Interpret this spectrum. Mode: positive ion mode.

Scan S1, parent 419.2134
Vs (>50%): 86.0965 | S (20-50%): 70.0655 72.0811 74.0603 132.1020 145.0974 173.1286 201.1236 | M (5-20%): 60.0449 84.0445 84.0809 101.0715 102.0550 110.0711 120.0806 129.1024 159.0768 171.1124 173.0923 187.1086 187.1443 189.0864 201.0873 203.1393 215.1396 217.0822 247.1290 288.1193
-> C17H31N4O8+; most likely C17H30N4O8 as [M+H]+. No structure assigned. Retention 1.1 min.
Fragment ions: 60.0449 C2H6NO+; 70.0655 C4H8N+; 72.0811 C4H10N+; 74.0603 C3H8NO+; 84.0445 C4H6NO+; 84.0809 C5H10N+; 86.0965 C5H12N+; 101.0715 C4H9N2O+; 102.0550 C4H8NO2+; 110.0711 C5H8N3+; 120.0806 C8H10N+; 132.1020 C6H14NO2+; 145.0974 C6H13N2O2+; 159.0768 C6H11N2O3+; 171.1124 C8H15N2O2+; 173.0923 C7H13N2O3+; 173.1286 C8H17N2O2+; 187.1086 C8H15N2O3+; 187.1443 C9H19N2O2+; 189.0864 C7H13N2O4+; 201.0873 C8H13N2O4+; 201.1236 C9H17N2O3+; 203.1393 C9H19N2O3+; 215.1396 C10H19N2O3+; 217.0822 C8H13N2O5+; 247.1290 C10H19N2O5+; 288.1193 C11H18N3O6+

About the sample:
Species: Mus musculus
Mass spectrometer: Q Exactive
Material: jejunum
Method: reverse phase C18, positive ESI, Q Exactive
Extract: methanol-water (1:1)
Study: ABX 3D Mouse Plates 1-16
Keywords: 3DMouse
